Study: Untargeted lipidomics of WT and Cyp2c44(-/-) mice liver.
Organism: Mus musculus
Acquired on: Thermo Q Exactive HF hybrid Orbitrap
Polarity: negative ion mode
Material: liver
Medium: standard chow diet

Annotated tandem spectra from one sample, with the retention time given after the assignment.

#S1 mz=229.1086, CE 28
229.1085 [999] <C11H17O5- (precursor)> | 59.0140 [803] <C2H3O2-> | 211.1338 [373] | 171.1029 [362] <C9H15O3- loss of C2H2O2> | 167.1440 [293] | 87.0088 [287] <C3H3O3-> | 57.0348 [264] <C3H5O-> | 169.0871 [262] <C9H13O3- loss of C2H4O2> | 185.1184 [256] <C10H17O3- loss of CO2> | 183.1390 [255]
Result: Composition C11H17O5-; not identified further. Retention time: 712 s.

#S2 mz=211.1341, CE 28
211.1341 [999] <C12H19O3- (precursor)> | 183.1387 [119] <C11H19O2- loss of CO> | 167.1443 [103] <C11H19O- loss of CO2> | 167.1078 [74] <C10H15O2- loss of C2H4O> | 59.0140 [53] <C2H3O2-> | 123.0815 [43] <C8H11O- loss of C4H8O2> | 193.1244 [41] <C12H17O2- loss of H2O> | 57.0347 [33] <C3H5O-> | 139.1120 [33] | 83.0500 [31] <C5H7O->
Result: Ion C12H19O3-, likely [M-H]- of C12H20O3; structure open. Retention time: 894 s.

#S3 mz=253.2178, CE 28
253.2175 [999] <C16H29O2- (precursor)> | 209.1547 [69] <C13H21O2- loss of C3H8> | 59.0142 [33] <C2H3O2-> | 112.9861 [31] | 53.9243 [29]
Result: Composition C16H29O2-; not identified further. Retention time: 776 s.

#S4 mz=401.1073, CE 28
112.9860 [999] <C2F3O2-> | 68.9949 [306] <CF3-> | 59.0141 [99] <C2H3O2-> | 217.2668 [96] | 257.1479 [70] | 87.0088 [66] <C3H3O3-> | 57.0350 [65] <C3H5O-> | 241.8953 [60]
Result: Composition C15H20F3O9-; not identified further. Another ion of the same compound would help confirm this. Retention time: 852 s.

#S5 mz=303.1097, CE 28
59.0142 [999] <C2H3O2-> | 303.1089 [802] <C13H19O8- (precursor)> | 87.0088 [673] <C3H3O3-> | 259.2431 [639] | 257.1039 [492] <C12H17O6- loss of CH2O2> | 217.2589 [409] | 57.0348 [384] <C3H5O-> | 113.0616 [297] <C6H9O2-> | 99.0456 [267] <C5H7O2-> | 300.9735 [263]
Result: Composition C13H19O8-; not identified further. Another ion of the same compound would help confirm this. Retention time: 746 s.

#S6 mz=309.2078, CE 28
309.2076 [999] <C18H29O4- (precursor)> | 291.1965 [821] <C18H27O3- loss of H2O> | 217.2636 [360] | 155.1078 [313] <C9H15O2-> | 209.1185 [249] <C12H17O3-> | 137.0975 [223] <C9H13O-> | 300.9690 [185] | 265.2186 [167] <C17H29O2- loss of CO2> | 281.1532 [166] | 258.1548 [158]
Result: Composition C18H29O4-; not identified further. Retention time: 877 s.
